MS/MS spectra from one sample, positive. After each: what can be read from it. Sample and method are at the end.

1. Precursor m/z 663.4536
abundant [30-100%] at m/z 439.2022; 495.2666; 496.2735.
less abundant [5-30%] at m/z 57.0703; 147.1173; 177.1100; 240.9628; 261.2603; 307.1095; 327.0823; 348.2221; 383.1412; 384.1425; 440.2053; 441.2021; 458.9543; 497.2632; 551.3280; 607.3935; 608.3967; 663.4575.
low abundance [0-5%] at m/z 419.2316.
Level 3: C42H63O4P | [M+H]+ | Tris(2,4-di-tert-butylphenyl)phosphate or isomer | CC(C)(C)c1ccc(OP(=O)(Oc2ccc(C(C)(C)C)cc2C(C)(C)C)Oc2ccc(C(C)(C)C)cc2C(C)(C)C)c(C(C)(C)C)c1. Belongs to Organic acids and derivatives > Organic phosphoric acids and derivatives. Retention 21.6 min.
Peaks:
383.1412: C22H24O4P+
439.2022: C26H32O4P+
495.2666: C30H40O4P+
496.2735: C30H41O4P+•
551.3280: C34H48O4P+
607.3935: C38H56O4P+
663.4575: C42H64O4P+ precursor

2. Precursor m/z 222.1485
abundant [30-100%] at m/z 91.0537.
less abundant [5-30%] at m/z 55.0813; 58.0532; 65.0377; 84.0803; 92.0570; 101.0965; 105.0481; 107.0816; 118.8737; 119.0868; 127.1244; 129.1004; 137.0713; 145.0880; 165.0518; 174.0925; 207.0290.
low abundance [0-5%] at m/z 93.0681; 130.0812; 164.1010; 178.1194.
Composition C13H20NO2+; not identified further. (p = 0.95). Retention 21.2 min.
Peaks:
65.0377: C5H5+
84.0803: C5H10N+
91.0537: C7H7+
101.0965: C6H13O+

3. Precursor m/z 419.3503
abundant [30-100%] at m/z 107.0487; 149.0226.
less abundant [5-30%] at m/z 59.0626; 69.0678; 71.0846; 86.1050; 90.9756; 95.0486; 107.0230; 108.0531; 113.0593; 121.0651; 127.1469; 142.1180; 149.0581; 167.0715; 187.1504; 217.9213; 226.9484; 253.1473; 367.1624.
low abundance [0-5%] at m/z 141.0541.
Composition C27H47O3+; not identified further. (p = 0.98). Retention 25.8 min.
Peaks:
71.0846: C5H11+
95.0486: C6H7O+
107.0487: C7H7O+
113.0593: C6H9O2+
121.0651: C8H9O+
141.0541: C7H9O3+
Possible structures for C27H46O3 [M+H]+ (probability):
octadecyl 3-(4-hydroxyphenyl)propanoate, CCCCCCCCCCCCCCCCCCOC(=O)CCc1ccc(O)cc1 0.11
something else 0.89

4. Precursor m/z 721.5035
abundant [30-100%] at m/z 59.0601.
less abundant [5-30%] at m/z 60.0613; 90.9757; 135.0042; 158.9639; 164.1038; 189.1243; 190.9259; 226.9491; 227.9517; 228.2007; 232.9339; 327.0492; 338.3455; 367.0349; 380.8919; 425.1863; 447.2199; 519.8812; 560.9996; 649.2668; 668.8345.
Not annotated. Retention 24.5 min.

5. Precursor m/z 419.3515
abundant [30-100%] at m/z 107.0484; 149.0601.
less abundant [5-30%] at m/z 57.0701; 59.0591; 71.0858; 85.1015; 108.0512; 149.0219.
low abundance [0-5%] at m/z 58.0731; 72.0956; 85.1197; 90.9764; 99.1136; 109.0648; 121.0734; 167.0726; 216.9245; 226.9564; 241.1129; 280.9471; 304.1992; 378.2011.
C27H47O3+; most likely C27H46O3 as [M+H]+. No structure assigned. (p = 0.98). Retention 20.1 min.
Peaks:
57.0701: C4H9+
71.0858: C5H11+
85.1015: C6H13+
107.0484: C7H7O+
109.0648: C7H9O+
149.0601: C9H9O2+
Possible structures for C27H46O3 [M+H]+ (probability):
octadecyl 3-(4-hydroxyphenyl)propanoate, CCCCCCCCCCCCCCCCCCOC(=O)CCc1ccc(O)cc1 0.34
3-(4-octadecoxyphenyl)propanoic acid, CCCCCCCCCCCCCCCCCCOc1ccc(CCC(=O)O)cc1 0.04
something else 0.62

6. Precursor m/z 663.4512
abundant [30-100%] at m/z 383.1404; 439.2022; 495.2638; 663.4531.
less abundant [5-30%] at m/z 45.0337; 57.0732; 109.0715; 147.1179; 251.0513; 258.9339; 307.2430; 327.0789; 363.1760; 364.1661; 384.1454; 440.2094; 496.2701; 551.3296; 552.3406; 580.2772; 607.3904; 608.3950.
Tentative: Tris(2,4-di-tert-butylphenyl)phosphate (C42H63O4P, [M+H]+), P(=O)(Oc1ccc(C(C)(C)C)cc1C(C)(C)C)(Oc1ccc(C(C)(C)C)cc1C(C)(C)C)Oc1ccc(C(C)(C)C)cc1C(C)(C)C, or a close isomer. Retention 21.6 min.
Peaks:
327.0789: C18H16O4P+
383.1404: C22H24O4P+
439.2022: C26H32O4P+
440.2094: C26H33O4P+•
495.2638: C30H40O4P+
551.3296: C34H48O4P+
607.3904: C38H56O4P+
663.4531: C42H64O4P+ precursor

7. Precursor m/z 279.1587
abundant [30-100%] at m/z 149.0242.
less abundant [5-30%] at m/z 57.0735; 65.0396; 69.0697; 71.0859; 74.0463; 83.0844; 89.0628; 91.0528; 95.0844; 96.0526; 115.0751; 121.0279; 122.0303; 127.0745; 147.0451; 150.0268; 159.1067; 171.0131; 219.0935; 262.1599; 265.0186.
C16H23O4+; most likely C16H22O4 as [M+H]+. No structure assigned. (p = 0.90). Retention 25.2 min.
Peaks:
69.0697: C5H9+
71.0859: C5H11+
115.0751: C6H11O2+
121.0279: C7H5O2+
127.0745: C7H11O2+
147.0451: C9H7O2+
149.0242: C8H5O3+
Possible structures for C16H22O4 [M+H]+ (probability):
Dibutyl phthalate, CCCCOC(=O)c1ccccc1C(=O)OCCCC 0.26
Diisobutyl phthalate, CC(C)COC(=O)c1ccccc1C(=O)OCC(C)C 0.08
Octyl hydrogen phthalate, CCCCCCCCOC(=O)c1ccccc1C(=O)O 0.06
something else 0.60

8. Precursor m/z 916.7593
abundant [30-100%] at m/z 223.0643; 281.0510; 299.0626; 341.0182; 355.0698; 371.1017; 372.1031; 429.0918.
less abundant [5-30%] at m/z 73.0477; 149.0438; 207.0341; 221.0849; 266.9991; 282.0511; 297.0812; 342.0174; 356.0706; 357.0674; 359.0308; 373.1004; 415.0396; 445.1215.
Unassigned. Retention 19.8 min.

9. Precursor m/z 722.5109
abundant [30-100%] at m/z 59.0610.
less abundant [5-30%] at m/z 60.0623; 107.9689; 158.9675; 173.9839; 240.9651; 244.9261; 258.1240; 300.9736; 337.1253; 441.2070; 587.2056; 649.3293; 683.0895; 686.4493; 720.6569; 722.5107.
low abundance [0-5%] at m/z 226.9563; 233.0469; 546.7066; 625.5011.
Unknown. Retention 23.3 min.

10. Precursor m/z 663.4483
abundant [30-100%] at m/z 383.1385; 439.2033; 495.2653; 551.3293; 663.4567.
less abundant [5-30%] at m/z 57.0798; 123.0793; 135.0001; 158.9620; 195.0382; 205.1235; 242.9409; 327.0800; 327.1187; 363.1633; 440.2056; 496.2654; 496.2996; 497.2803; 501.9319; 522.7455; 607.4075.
Not annotated. Retention 20.1 min.

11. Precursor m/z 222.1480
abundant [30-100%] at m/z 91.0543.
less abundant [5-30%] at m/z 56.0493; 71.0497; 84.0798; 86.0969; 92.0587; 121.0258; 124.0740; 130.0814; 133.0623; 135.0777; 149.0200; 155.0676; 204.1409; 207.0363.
Composition C13H20NO2+; not identified further. (p = 0.97). Retention 23.2 min.
Peaks:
56.0493: C3H6N+
71.0497: C4H7O+
84.0798: C5H10N+
86.0969: C5H12N+
91.0543: C7H7+

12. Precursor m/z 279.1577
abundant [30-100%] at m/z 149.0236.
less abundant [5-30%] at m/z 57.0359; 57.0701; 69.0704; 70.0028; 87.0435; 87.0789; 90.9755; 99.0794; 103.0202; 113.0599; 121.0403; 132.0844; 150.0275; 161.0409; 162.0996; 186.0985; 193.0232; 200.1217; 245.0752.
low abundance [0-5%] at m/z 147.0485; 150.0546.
C16H23O4+; most likely C16H22O4 as [M+H]+. No structure assigned. Class: Benzene and substituted derivatives. (p = 0.90). Retention 22.6 min.
Peaks:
57.0701: C4H9+
69.0704: C5H9+
87.0435: C4H7O2+
113.0599: C6H9O2+
149.0236: C8H5O3+
Possible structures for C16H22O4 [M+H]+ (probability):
Dibutyl phthalate, CCCCOC(=O)c1ccccc1C(=O)OCCCC 0.35
Diisobutyl phthalate, CC(C)COC(=O)c1ccccc1C(=O)OCC(C)C 0.06
something else 0.59

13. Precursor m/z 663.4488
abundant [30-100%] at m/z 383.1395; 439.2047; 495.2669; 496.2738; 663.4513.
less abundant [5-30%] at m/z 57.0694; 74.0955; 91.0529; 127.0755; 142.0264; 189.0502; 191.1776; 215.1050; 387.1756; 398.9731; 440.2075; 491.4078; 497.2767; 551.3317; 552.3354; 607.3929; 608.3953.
Level 3: C42H63O4P | [M+H]+ | Tris(2,4-di-tert-butylphenyl)phosphate or isomer | CC(C)(C)c1ccc(OP(=O)(Oc2ccc(C(C)(C)C)cc2C(C)(C)C)Oc2ccc(C(C)(C)C)cc2C(C)(C)C)c(C(C)(C)C)c1. Class: Organic phosphoric acids and derivatives. Retention 22.1 min.
Peaks:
383.1395: C22H24O4P+
439.2047: C26H32O4P+
495.2669: C30H40O4P+
496.2738: C30H41O4P+•
552.3354: C34H49O4P+•
607.3929: C38H56O4P+
663.4513: C42H64O4P+ precursor

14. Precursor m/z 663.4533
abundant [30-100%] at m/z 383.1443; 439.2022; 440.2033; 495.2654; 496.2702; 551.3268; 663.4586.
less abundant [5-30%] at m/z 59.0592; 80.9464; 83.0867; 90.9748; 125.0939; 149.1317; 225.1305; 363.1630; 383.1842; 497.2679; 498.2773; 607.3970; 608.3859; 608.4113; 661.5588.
No confident match or formula. Retention 21.9 min.

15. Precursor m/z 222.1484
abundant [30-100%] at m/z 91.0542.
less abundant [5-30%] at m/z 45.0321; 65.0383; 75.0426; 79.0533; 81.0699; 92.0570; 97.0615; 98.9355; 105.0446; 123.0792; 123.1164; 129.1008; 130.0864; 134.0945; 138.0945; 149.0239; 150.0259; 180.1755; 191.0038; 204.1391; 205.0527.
Composition C13H20NO2+; not identified further. (p = 0.98). Retention 22.8 min.
Peaks:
65.0383: C5H5+
79.0533: C6H7+
81.0699: C6H9+
91.0542: C7H7+
123.1164: C9H15+
130.0864: C6H12NO2+
204.1391: C13H18NO+

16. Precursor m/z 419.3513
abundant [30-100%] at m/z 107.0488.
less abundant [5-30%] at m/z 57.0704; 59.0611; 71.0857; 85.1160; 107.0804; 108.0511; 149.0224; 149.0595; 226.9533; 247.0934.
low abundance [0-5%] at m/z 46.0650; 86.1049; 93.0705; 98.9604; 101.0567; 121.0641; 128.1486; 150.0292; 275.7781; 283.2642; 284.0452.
C27H47O3+; most likely C27H46O3 as [M+H]+. No structure assigned. (p = 0.95). Retention 23.6 min.
Peaks:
57.0704: C4H9+
71.0857: C5H11+
93.0705: C7H9+
107.0488: C7H7O+
149.0595: C9H9O2+
283.2642: C18H35O2+
Possible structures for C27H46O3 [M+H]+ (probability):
octadecyl 3-(4-hydroxyphenyl)propanoate, CCCCCCCCCCCCCCCCCCOC(=O)CCc1ccc(O)cc1 0.16
something else 0.84

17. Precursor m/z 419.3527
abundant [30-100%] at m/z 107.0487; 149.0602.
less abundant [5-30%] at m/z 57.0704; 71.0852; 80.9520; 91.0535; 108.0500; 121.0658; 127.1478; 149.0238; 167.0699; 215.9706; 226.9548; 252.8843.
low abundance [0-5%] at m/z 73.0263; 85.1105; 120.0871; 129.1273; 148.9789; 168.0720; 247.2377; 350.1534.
C27H47O3+; most likely C27H46O3 as [M+H]+. No structure assigned. (p = 0.95). Retention 24.0 min.
Peaks:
57.0704: C4H9+
71.0852: C5H11+
91.0535: C7H7+
107.0487: C7H7O+
121.0658: C8H9O+
127.1478: C9H19+
129.1273: C8H17O+
149.0602: C9H9O2+
167.0699: C9H11O3+
Possible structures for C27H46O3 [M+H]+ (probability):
octadecyl 3-(4-hydroxyphenyl)propanoate, CCCCCCCCCCCCCCCCCCOC(=O)CCc1ccc(O)cc1 0.34
3-(4-octadecoxyphenyl)propanoic acid, CCCCCCCCCCCCCCCCCCOc1ccc(CCC(=O)O)cc1 0.04
something else 0.62

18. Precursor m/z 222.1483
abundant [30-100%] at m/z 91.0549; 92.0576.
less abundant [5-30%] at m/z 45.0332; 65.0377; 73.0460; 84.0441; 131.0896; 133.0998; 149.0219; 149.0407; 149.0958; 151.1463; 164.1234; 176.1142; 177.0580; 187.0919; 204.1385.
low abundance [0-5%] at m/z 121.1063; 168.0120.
Composition C13H20NO2+; not identified further. (p = 0.95). Retention 21.7 min.
Peaks:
45.0332: C2H5O+
65.0377: C5H5+
84.0441: C4H6NO+
91.0549: C7H7+
149.0958: C10H13O+
204.1385: C13H18NO+

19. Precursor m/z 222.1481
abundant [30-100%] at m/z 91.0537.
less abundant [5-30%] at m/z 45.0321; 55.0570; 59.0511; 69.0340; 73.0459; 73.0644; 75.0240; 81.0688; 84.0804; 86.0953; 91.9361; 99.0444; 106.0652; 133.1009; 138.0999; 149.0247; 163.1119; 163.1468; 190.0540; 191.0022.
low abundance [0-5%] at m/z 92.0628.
Composition C13H20NO2+; not identified further. (p = 0.96). Retention 21.4 min.
Peaks:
69.0340: C4H5O+
73.0644: C4H9O+
84.0804: C5H10N+
91.0537: C7H7+
99.0444: C5H7O2+
106.0652: C7H8N+
133.1009: C10H13+
163.1119: C11H15O+

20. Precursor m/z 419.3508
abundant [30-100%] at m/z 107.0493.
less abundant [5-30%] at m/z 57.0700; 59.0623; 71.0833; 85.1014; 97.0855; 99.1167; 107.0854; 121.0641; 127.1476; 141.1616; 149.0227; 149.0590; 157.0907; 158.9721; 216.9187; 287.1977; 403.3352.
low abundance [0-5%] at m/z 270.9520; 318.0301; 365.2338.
C27H47O3+; most likely C27H46O3 as [M+H]+. No structure assigned. (p = 0.96). Retention 24.2 min.
Peaks:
57.0700: C4H9+
85.1014: C6H13+
99.1167: C7H15+
107.0493: C7H7O+
107.0854: C8H11+
121.0641: C8H9O+
127.1476: C9H19+
149.0590: C9H9O2+
Possible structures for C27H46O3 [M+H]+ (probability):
octadecyl 3-(4-hydroxyphenyl)propanoate, CCCCCCCCCCCCCCCCCCOC(=O)CCc1ccc(O)cc1 0.34
3-(4-octadecoxyphenyl)propanoic acid, CCCCCCCCCCCCCCCCCCOc1ccc(CCC(=O)O)cc1 0.04
something else 0.62

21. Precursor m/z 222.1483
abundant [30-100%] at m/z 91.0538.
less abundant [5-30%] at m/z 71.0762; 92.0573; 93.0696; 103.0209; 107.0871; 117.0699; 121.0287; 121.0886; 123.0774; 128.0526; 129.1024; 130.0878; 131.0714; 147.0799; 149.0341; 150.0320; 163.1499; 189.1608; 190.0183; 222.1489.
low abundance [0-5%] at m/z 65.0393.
Composition C13H20NO2+; not identified further. (p = 0.95). Retention 20.1 min.
Peaks:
65.0393: C5H5+
91.0538: C7H7+
93.0696: C7H9+
117.0699: C9H9+
121.0287: C7H5O2+
147.0799: C10H11O+
222.1489: C13H20NO2+ precursor

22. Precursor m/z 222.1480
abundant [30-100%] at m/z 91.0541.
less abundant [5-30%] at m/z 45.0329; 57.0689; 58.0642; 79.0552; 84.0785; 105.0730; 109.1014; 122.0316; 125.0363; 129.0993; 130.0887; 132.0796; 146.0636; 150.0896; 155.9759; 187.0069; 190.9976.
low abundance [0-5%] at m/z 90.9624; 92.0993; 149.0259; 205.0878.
Composition C13H20NO2+; not identified further. (p = 0.98). Retention 19.7 min.
Peaks:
45.0329: C2H5O+
58.0642: C3H8N+
79.0552: C6H7+
91.0541: C7H7+
109.1014: C8H13+

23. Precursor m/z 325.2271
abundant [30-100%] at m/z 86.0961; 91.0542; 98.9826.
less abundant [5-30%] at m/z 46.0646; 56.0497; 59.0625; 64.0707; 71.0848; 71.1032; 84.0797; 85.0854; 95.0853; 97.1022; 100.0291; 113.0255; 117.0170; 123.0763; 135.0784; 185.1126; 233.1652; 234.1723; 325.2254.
Composition C21H29N2O+; not identified further. (p = 0.97). Retention 21.1 min.
Peaks:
46.0646: C2H8N+
56.0497: C3H6N+
71.0848: C5H11+
86.0961: C5H12N+
91.0542: C7H7+
95.0853: C7H11+
97.1022: C7H13+
233.1652: C14H21N2O+
325.2254: C21H29N2O+ precursor

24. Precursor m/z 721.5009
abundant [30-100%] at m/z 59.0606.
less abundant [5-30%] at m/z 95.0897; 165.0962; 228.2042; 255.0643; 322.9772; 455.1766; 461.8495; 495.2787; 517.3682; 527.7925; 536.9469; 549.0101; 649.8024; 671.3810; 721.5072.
Not annotated. Retention 23.3 min.

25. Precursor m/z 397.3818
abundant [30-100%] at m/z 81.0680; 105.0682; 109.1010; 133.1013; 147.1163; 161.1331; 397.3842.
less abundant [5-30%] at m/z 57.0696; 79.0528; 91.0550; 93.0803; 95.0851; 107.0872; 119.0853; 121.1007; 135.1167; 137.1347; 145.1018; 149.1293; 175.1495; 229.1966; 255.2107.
Composition C29H49+; not identified further. Class: Steroids and steroid derivatives. (p = 0.99). Retention 21.8 min.
Peaks:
57.0696: C4H9+
91.0550: C7H7+
95.0851: C7H11+
109.1010: C8H13+
119.0853: C9H11+
121.1007: C9H13+
133.1013: C10H13+
135.1167: C10H15+
145.1018: C11H13+
147.1163: C11H15+
161.1331: C12H17+
255.2107: C19H27+
397.3842: C29H49+ precursor
Possible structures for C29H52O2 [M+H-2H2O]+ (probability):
CCC(CCC(C)C1CCC2C3CCC4CC(O)CCC4(C)C3CC(O)C12C)C(C)C 0.06
Stigmastane-3,6-diol, CCC(CCC(C)C1CCC2C3CC(O)C4CC(O)CCC4(C)C3CCC12C)C(C)C 0.05
something else 0.89

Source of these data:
MS platform: Bruker Daltonics maXis series
Method: diluted 1:10 injection, positive mode
Run type: pooled QC
Title: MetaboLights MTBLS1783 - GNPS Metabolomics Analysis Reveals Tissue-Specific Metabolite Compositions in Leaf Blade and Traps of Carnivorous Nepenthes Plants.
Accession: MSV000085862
